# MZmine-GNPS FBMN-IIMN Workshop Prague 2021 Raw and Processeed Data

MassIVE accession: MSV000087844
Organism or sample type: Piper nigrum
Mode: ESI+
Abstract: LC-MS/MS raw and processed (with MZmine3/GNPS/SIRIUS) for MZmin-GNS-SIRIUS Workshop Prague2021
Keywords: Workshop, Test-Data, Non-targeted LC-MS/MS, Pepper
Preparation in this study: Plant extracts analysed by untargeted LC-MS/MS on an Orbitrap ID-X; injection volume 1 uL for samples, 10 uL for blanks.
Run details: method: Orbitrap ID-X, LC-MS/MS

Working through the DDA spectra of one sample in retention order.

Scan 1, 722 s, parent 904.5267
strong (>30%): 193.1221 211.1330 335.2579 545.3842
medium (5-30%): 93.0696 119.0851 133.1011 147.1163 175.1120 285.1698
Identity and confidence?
Likely formula C45H74O17 ([M+NH4]+, ion C45H78NO17+).
Peaks: 93.0696 = C7H9+; 119.0851 = C9H11+; 133.1011 = C10H13+; 147.1163 = C11H15+; 175.1120 = C12H15O+; 193.1221 = C12H17O2+; 211.1330 = C12H19O3+; 285.1698 = C15H25O5+; 335.2579 = C21H35O3+; 545.3842 = C33H53O6+

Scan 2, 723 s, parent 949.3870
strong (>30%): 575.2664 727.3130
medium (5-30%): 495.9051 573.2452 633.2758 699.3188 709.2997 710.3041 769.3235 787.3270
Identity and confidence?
No annotation.

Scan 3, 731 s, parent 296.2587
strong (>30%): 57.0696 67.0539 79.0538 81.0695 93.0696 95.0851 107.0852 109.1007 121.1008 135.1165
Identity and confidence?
Ion formula C18H34NO2+; adduct and structure open.
Peaks: 57.0696 = C4H9+; 67.0539 = C5H7+; 79.0538 = C6H7+; 81.0695 = C6H9+; 93.0696 = C7H9+; 95.0851 = C7H11+; 107.0852 = C8H11+; 109.1007 = C8H13+; 121.1008 = C9H13+; 135.1165 = C10H15+

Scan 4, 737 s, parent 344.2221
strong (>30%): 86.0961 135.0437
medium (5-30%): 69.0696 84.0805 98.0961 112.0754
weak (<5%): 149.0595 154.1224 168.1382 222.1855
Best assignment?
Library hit: Piperolein B; C21H29NO3; [M+H]+; O=C(CCCCCCC=Cc1ccc2c(c1)OCO2)N1CCCCC1.
Peaks: 69.0696 = C5H9+; 84.0805 = C5H10N+ tetrahydropyridinium (piperidine type); 86.0961 = C5H12N+; 98.0961 = C6H12N+; 112.0754 = C6H10NO+; 135.0437 = C8H7O2+; 149.0595 = C9H9O2+; 154.1224 = C9H16NO+; 168.1382 = C10H18NO+; 222.1855 = C14H24NO+

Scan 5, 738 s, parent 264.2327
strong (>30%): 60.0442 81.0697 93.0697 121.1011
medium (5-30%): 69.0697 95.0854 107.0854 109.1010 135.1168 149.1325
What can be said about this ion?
Ion formula C17H30NO+; adduct and structure open. Class: Prenol lipids.
Possible structures for C17H29NO [M+H]+ (probability): CC(=O)NC1(C)CCC(C(C)=CC=CC(C)C)CC1 (0.16); CC(=O)NC(C)(CCC=C(C)C)C1CC=C(C)CC1 (in silico) (0.06); CC(=O)NC12CCCC(C)(CCC3C1CC3(C)C)C2 (0.04); other (0.74)
Peaks: 60.0442 = C2H6NO+; 69.0697 = C5H9+; 81.0697 = C6H9+; 93.0697 = C7H9+; 95.0854 = C7H11+; 107.0854 = C8H11+; 109.1010 = C8H13+; 121.1011 = C9H13+; 135.1168 = C10H15+; 149.1325 = C11H17+

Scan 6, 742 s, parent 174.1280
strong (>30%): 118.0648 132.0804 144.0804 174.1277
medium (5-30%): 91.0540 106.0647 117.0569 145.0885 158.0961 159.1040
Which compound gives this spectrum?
Likely formula C12H15N ([M+H]+, ion C12H16N+).
Possible structures for C12H15N [M+H]+ (probability): 2,2,4-Trimethyl-1,2-dihydroquinoline, CC1=CC(C)(C)Nc2ccccc21 (0.45); 2,2,3-trimethyl-1H-quinoline, CC1=Cc2ccccc2NC1(C)C (0.06); other (0.49)
Peaks: 91.0540 = C7H7+; 106.0647 = C7H8N+; 117.0569 = C8H7N+•; 118.0648 = C8H8N+; 132.0804 = C9H10N+; 144.0804 = C10H10N+; 145.0885 = C10H11N+•; 158.0961 = C11H12N+; 159.1040 = C11H13N+•; 174.1277 = precursor

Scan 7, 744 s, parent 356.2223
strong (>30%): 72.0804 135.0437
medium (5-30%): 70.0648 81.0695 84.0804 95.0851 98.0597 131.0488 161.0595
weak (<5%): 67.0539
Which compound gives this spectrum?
Ion formula C22H30NO3+; adduct and structure open.
Peaks: 67.0539 = C5H7+; 70.0648 = C4H8N+; 72.0804 = C4H10N+; 81.0695 = C6H9+; 84.0804 = C5H10N+; 95.0851 = C7H11+; 98.0597 = C5H8NO+; 131.0488 = C9H7O+; 135.0437 = C8H7O2+; 161.0595 = C10H9O2+

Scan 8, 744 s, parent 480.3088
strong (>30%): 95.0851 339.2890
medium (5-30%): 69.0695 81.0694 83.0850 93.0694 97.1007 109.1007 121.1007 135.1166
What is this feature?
Fragments are those of a lysophosphatidylethanolamine. Mass fits LPE 18:1, C23H46NO7P, as [M+H]+.
Peaks: 69.0695 = C5H9+; 81.0694 = C6H9+; 83.0850 = C6H11+; 93.0694 = C7H9+; 95.0851 = C7H11+; 97.1007 = C7H13+; 109.1007 = C8H13+; 121.1007 = C9H13+; 135.1166 = C10H15+; 339.2890 = C21H39O3+

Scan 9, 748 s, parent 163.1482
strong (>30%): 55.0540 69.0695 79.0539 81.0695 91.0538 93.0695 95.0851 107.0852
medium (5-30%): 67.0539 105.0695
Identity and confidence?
Ion formula C12H19+; adduct and structure open.
Peaks: 55.0540 = C4H7+; 67.0539 = C5H7+; 69.0695 = C5H9+; 79.0539 = C6H7+; 81.0695 = C6H9+; 91.0538 = C7H7+; 93.0695 = C7H9+; 95.0851 = C7H11+; 105.0695 = C8H9+; 107.0852 = C8H11+

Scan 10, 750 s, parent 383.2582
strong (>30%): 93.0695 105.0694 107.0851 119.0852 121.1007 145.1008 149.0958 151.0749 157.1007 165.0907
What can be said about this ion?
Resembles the [M+H-H2O]+ spectrum of 5-[2-(furan-3-yl)ethyl]-8-hydroxy-5,6,8a-trimethyl-3,4,4a,6,7,8-hexahydronaphthalene-1-carboxylic acid (CC1CC(O)C2(C)C(C(=O)O)=CCCC2C1(C)CCc1ccoc1, m/z 315.1955); the precursor differs by +C5H8. (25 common, 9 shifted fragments) That gives C25H35O3+. The scaffold is a hypothesis.
Peaks: 93.0695 = C7H9+; 105.0694 = C8H9+; 107.0851 = C8H11+; 119.0852 = C9H11+; 121.1007 = C9H13+; 145.1008 = C11H13+; 149.0958 = C10H13O+; 157.1007 = C12H13+

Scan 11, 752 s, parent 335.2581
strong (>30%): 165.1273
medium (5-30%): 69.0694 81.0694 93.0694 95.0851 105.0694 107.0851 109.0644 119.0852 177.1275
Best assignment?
Likely formula C21H34O3 ([M+H]+, ion C21H35O3+).
Peaks: 69.0694 = C5H9+; 81.0694 = C6H9+; 93.0694 = C7H9+; 95.0851 = C7H11+; 105.0694 = C8H9+; 107.0851 = C8H11+; 109.0644 = C7H9O+; 119.0852 = C9H11+; 165.1273 = C11H17O+; 177.1275 = C12H17O+

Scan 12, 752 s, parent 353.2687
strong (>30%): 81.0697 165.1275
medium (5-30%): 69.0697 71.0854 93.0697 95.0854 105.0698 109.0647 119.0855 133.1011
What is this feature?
Likely formula C21H36O4 ([M+H]+, ion C21H37O4+).
Peaks: 69.0697 = C5H9+; 71.0854 = C5H11+; 81.0697 = C6H9+; 93.0697 = C7H9+; 95.0854 = C7H11+; 105.0698 = C8H9+; 109.0647 = C7H9O+; 119.0855 = C9H11+; 133.1011 = C10H13+; 165.1275 = C11H17O+

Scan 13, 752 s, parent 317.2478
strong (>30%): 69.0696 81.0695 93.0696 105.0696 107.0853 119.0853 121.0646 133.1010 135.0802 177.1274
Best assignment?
Ion formula C21H33O2+; adduct and structure open.
Peaks: 69.0696 = C5H9+; 81.0695 = C6H9+; 93.0696 = C7H9+; 105.0696 = C8H9+; 107.0853 = C8H11+; 119.0853 = C9H11+; 121.0646 = C8H9O+; 133.1010 = C10H13+; 135.0802 = C9H11O+; 177.1274 = C12H17O+

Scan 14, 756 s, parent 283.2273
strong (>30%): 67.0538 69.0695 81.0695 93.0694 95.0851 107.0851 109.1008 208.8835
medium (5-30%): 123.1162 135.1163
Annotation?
Ion formula C17H31O3+; adduct and structure open.
Peaks: 67.0538 = C5H7+; 69.0695 = C5H9+; 81.0695 = C6H9+; 93.0694 = C7H9+; 95.0851 = C7H11+; 107.0851 = C8H11+; 109.1008 = C8H13+; 123.1162 = C9H15+; 135.1163 = C10H15+

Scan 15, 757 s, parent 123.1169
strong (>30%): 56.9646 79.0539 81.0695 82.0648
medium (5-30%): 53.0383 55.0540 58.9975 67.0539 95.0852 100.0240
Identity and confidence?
Ion formula C9H15+; adduct and structure open.
Peaks: 53.0383 = C4H5+; 55.0540 = C4H7+; 67.0539 = C5H7+; 79.0539 = C6H7+; 81.0695 = C6H9+; 95.0852 = C7H11+

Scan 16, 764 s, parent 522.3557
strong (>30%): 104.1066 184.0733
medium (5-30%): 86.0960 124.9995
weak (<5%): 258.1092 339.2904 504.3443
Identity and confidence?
LPC 18:1, C26H52NO7P, [M+H]+; lysophosphatidylcholine by its class-specific fragments.
Peaks: 86.0960 = C5H12N+; 104.1066 = C5H14NO+; 124.9995 = C2H6O4P+; 184.0733 = C5H15NO4P+

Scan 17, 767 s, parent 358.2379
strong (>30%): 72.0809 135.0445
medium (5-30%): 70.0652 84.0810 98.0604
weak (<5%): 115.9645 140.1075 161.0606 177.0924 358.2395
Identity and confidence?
Likely formula C22H31NO3 ([M+H]+, ion C22H32NO3+).
Possible structures for C22H31NO3 [M+H]+ (probability): O=C(CCCCCCCCC=Cc1ccc2c(c1)OCO2)N1CCCC1 (in silico) (0.21); other (0.79)
Peaks: 70.0652 = C4H8N+; 72.0809 = C4H10N+; 84.0810 = C5H10N+; 98.0604 = C5H8NO+; 135.0445 = C8H7O2+; 358.2395 = precursor

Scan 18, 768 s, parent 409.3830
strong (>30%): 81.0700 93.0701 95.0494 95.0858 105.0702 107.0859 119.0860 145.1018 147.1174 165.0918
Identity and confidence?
Ion formula C30H49+; adduct and structure open.
Peaks: 81.0700 = C6H9+; 93.0701 = C7H9+; 95.0858 = C7H11+; 105.0702 = C8H9+; 107.0859 = C8H11+; 119.0860 = C9H11+

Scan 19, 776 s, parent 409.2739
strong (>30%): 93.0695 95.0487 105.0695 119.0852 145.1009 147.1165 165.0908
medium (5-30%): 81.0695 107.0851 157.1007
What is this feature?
Likely formula C27H36O3 ([M+H]+, ion C27H37O3+).
Possible structures for C27H36O3 [M+H]+ (probability): Apo-10'-violaxanthal, CC(C=CC=O)=CC=CC=C(C)C=CC=C(C)C=CC12OC1(C)CC(O)CC2(C)C (0.23); CC(C=CC=O)=CC=CC=C(C)C=CC=C(C)C1C=C2C(C)(C)CC(O)CC2(C)O1 (in silico) (0.05); CC(=O)CCCC(C)(C)C(=O)C=CC(C)=CC=CC(C)=CC=CC=C(C)C=CC=O (0.03); other (0.69)
Peaks: 81.0695 = C6H9+; 93.0695 = C7H9+; 95.0487 = C6H7O+; 105.0695 = C8H9+; 107.0851 = C8H11+; 119.0852 = C9H11+; 145.1009 = C11H13+; 147.1165 = C11H15+; 157.1007 = C12H13+; 165.0908 = C10H13O2+

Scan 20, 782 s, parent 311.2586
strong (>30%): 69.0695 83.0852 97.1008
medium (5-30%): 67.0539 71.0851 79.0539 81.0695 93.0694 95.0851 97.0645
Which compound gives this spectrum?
Ion formula C19H35O3+; adduct and structure open.
Peaks: 67.0539 = C5H7+; 69.0695 = C5H9+; 71.0851 = C5H11+; 79.0539 = C6H7+; 81.0695 = C6H9+; 83.0852 = C6H11+; 93.0694 = C7H9+; 95.0851 = C7H11+; 97.0645 = C6H9O+; 97.1008 = C7H13+

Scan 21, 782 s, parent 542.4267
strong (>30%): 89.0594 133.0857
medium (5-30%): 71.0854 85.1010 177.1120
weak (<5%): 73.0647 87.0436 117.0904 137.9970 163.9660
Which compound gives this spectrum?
Likely formula C27H56O9 ([M+NH4]+, ion C27H60NO9+).
Possible structures for C27H56O9 [M+NH4]+ (probability): CCCCCCCCCCCOCCOCCOCCOCCOCCOCCOCCOCCO (0.18); CCCCCCCCCC(C)OCCOCCOCCOCCOCCOCCOCCOCCO (in silico) (0.10); CCCCCCCCC(CC)OCCOCCOCCOCCOCCOCCOCCOCCO (in silico) (0.04); other (0.68)
Peaks: 71.0854 = C5H11+; 73.0647 = C4H9O+; 85.1010 = C6H13+; 87.0436 = C4H7O2+; 89.0594 = C4H9O2+; 133.0857 = C6H13O3+; 177.1120 = C8H17O4+

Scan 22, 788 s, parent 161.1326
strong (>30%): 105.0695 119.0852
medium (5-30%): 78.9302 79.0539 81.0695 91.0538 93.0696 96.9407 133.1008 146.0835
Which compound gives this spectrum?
Ion formula C12H17+; adduct and structure open.
Peaks: 79.0539 = C6H7+; 81.0695 = C6H9+; 91.0538 = C7H7+; 93.0696 = C7H9+; 105.0695 = C8H9+; 119.0852 = C9H11+; 133.1008 = C10H13+

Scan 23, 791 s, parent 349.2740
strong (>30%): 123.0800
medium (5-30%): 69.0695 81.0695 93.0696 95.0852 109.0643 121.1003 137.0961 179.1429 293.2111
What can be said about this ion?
Ion formula C22H37O3+; adduct and structure open.
Possible structures for C22H36O3 [M+H]+ (probability): 12,15-Epoxy-13,14-dimethyleicosa-10,12,14-trienoic acid, CCCCCc1oc(C=CCCCCCCCCC(=O)O)c(C)c1C (0.42); other (0.58)
Peaks: 69.0695 = C5H9+; 81.0695 = C6H9+; 93.0696 = C7H9+; 95.0852 = C7H11+; 109.0643 = C7H9O+; 121.1003 = C9H13+; 123.0800 = C8H11O+; 137.0961 = C9H13O+; 179.1429 = C12H19O+; 293.2111 = C18H29O3+

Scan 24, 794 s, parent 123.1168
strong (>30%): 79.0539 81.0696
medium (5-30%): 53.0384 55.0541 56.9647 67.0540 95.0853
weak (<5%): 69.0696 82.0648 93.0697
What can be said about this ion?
Ion formula C9H15+; adduct and structure open.
Peaks: 53.0384 = C4H5+; 55.0541 = C4H7+; 67.0540 = C5H7+; 79.0539 = C6H7+; 81.0696 = C6H9+; 95.0853 = C7H11+

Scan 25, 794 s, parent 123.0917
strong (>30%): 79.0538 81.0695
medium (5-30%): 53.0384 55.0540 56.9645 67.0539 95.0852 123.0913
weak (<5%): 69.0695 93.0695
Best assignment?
Likely formula C7H10N2 ([M+H]+, ion C7H11N2+).
Possible structures for C7H10N2 [M+H]+ (probability): 2,3,5-Trimethylpyrazine, Cc1cnc(C)c(C)n1 (0.18); 2,4,6-trimethylpyrimidine, Cc1cc(C)nc(C)n1 (0.04); other (0.78)
Peaks: 53.0384 = C4H5+; 55.0540 = C4H7+; 67.0539 = C5H7+; 69.0695 = C5H9+; 79.0538 = C6H7+; 81.0695 = C6H9+; 123.0913 = precursor

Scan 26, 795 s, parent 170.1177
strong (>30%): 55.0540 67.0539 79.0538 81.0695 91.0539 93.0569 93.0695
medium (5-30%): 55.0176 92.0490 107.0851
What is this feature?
Ion formula C9H16NO2+; adduct and structure open.
Possible structures for C9H15NO2 [M+H]+ (probability): azecane-2,10-dione, O=C1CCCCCCCC(=O)N1 (0.10); other (0.90)
Peaks: 55.0176 = C3H3O+; 55.0540 = C4H7+; 67.0539 = C5H7+; 79.0538 = C6H7+; 81.0695 = C6H9+; 91.0539 = C7H7+; 92.0490 = C6H6N+; 93.0569 = C6H7N+•; 93.0695 = C7H9+; 107.0851 = C8H11+

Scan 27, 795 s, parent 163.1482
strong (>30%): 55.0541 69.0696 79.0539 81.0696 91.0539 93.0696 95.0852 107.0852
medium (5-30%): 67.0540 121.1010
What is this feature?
Ion formula C12H19+; adduct and structure open.
Peaks: 55.0541 = C4H7+; 67.0540 = C5H7+; 69.0696 = C5H9+; 79.0539 = C6H7+; 81.0696 = C6H9+; 91.0539 = C7H7+; 93.0696 = C7H9+; 95.0852 = C7H11+; 107.0852 = C8H11+; 121.1010 = C9H13+

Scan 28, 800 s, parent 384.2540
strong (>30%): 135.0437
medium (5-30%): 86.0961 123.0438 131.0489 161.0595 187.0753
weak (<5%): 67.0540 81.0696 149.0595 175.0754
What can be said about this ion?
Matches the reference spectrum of guineensine. Formula C24H33NO3, ion [M+H]+, structure CC(C)CNC(=O)C=CC=CCCCCCCC=Cc1ccc2c(c1)OCO2. Branching and double-bond position are not determined by this spectrum.
Peaks: 67.0540 = C5H7+; 81.0696 = C6H9+; 86.0961 = C5H12N+; 123.0438 = C7H7O2+; 131.0489 = C9H7O+; 135.0437 = C8H7O2+; 149.0595 = C9H9O2+; 161.0595 = C10H9O2+; 175.0754 = C11H11O2+; 187.0753 = C12H11O2+

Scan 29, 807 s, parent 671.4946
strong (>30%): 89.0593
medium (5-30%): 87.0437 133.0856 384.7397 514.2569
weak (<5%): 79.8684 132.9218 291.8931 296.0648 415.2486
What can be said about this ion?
Likely formula C34H70O12 ([M+H]+, ion C34H71O12+).
Possible structures for C34H70O12 [M+H]+ (probability): CCCCCCCCCCCCOCCOCCOCCOCCOCCOCCOCCOCCOCCOCCOCCO (0.46); other (0.54)
Peaks: 87.0437 = C4H7O2+; 89.0593 = C4H9O2+; 133.0856 = C6H13O3+

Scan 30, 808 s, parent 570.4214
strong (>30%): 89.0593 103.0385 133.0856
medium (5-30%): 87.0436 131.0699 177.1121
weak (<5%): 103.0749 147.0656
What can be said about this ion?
Likely formula C28H56O10 ([M+NH4]+, ion C28H60NO10+). Class: Carboxylic acids and derivatives.
Possible structures for C28H56O10 [M+NH4]+ (probability): CCCCCCCCCCCCOC(=O)COCCOCCOCCOCCOCCOCCOCCO (in silico) (0.12); CCCCCCCCCCCCOCCOCCOCCOCCOCCOCCOCCOCC(=O)O (0.05); other (0.83)
Peaks: 87.0436 = C4H7O2+; 89.0593 = C4H9O2+; 103.0385 = C4H7O3+; 131.0699 = C6H11O3+; 133.0856 = C6H13O3+; 177.1121 = C8H17O4+

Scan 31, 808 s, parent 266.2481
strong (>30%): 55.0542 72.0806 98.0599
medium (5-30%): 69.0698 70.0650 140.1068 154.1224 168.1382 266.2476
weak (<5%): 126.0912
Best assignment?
Ion formula C17H32NO+; adduct and structure open.
Peaks: 55.0542 = C4H7+; 69.0698 = C5H9+; 70.0650 = C4H8N+; 72.0806 = C4H10N+; 98.0599 = C5H8NO+; 126.0912 = C7H12NO+; 140.1068 = C8H14NO+; 154.1224 = C9H16NO+; 168.1382 = C10H18NO+; 266.2476 = precursor

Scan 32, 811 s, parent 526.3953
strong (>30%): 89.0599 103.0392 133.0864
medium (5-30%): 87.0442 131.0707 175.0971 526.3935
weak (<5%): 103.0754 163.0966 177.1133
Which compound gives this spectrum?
Likely formula C26H52O9 ([M+NH4]+, ion C26H56NO9+). Class: Carboxylic acids and derivatives.
Possible structures for C26H52O9 [M+NH4]+ (probability): CCCCCCCCCCCCOCCOCCOCCOCCOCCOCCOCC(=O)O (0.24); other (0.76)
Peaks: 87.0442 = C4H7O2+; 89.0599 = C4H9O2+; 103.0392 = C4H7O3+; 103.0754 = C5H11O2+; 131.0707 = C6H11O3+; 133.0864 = C6H13O3+; 526.3935 = precursor

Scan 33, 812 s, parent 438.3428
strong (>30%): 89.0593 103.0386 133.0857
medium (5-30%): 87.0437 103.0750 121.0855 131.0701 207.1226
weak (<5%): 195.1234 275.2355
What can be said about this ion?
Likely formula C22H44O7 ([M+NH4]+, ion C22H48NO7+).
Possible structures for C22H44O7 [M+NH4]+ (probability): CCCCCCCCCCCCOC(=O)COCCOCCOCCOCCO (in silico) (0.12); 3,6,9,12,15-Pentaoxaheptacosanoicacid, CCCCCCCCCCCCOCCOCCOCCOCCOCC(=O)O (0.05); other (0.83)
Peaks: 87.0437 = C4H7O2+; 89.0593 = C4H9O2+; 103.0386 = C4H7O3+; 103.0750 = C5H11O2+; 121.0855 = C5H13O3+; 131.0701 = C6H11O3+; 133.0857 = C6H13O3+; 207.1226 = C9H19O5+

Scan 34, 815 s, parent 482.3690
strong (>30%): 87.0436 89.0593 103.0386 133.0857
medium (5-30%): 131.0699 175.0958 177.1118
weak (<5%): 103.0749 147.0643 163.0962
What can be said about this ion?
Likely formula C24H48O8 ([M+NH4]+, ion C24H52NO8+).
Peaks: 87.0436 = C4H7O2+; 89.0593 = C4H9O2+; 103.0386 = C4H7O3+; 103.0749 = C5H11O2+; 131.0699 = C6H11O3+; 133.0857 = C6H13O3+; 175.0958 = C8H15O4+; 177.1118 = C8H17O4+

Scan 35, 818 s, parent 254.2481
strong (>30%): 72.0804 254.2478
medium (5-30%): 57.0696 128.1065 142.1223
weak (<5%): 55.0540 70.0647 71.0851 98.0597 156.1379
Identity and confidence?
Ion formula C16H32NO+; adduct and structure open.
Peaks: 57.0696 = C4H9+; 72.0804 = C4H10N+; 128.1065 = C7H14NO+; 142.1223 = C8H16NO+; 254.2478 = precursor

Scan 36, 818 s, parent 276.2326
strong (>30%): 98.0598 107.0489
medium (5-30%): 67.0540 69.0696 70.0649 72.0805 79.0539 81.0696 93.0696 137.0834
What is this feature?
Ion formula C18H30NO+; adduct and structure open.
Peaks: 67.0540 = C5H7+; 69.0696 = C5H9+; 70.0649 = C4H8N+; 72.0805 = C4H10N+; 79.0539 = C6H7+; 81.0696 = C6H9+; 93.0696 = C7H9+; 98.0598 = C5H8NO+; 107.0489 = C7H7O+; 137.0834 = C8H11NO+•

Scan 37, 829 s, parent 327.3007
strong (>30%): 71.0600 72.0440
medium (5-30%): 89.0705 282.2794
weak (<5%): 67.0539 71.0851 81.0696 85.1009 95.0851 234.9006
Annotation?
Level 3: related to the [M+H]+ ion of Ornithine-C16:0, CCCCCCCCCCCCCCCC(=O)NC(CCCN)C(=O)O, with -C2H4O (-44.0262 Da). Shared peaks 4, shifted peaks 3. That gives C19H38N2O2 ([M+H]+). The scaffold is a hypothesis.
Peaks: 71.0600 = C3H7N2+; 72.0440 = C3H6NO+; 81.0696 = C6H9+; 85.1009 = C6H13+; 89.0705 = C3H9N2O+; 95.0851 = C7H11+

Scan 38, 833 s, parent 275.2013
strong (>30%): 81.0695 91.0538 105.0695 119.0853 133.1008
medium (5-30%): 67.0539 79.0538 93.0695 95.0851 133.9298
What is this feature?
Ion formula C18H27O2+; adduct and structure open.
Peaks: 67.0539 = C5H7+; 79.0538 = C6H7+; 81.0695 = C6H9+; 91.0538 = C7H7+; 93.0695 = C7H9+; 95.0851 = C7H11+; 105.0695 = C8H9+; 119.0853 = C9H11+; 133.1008 = C10H13+
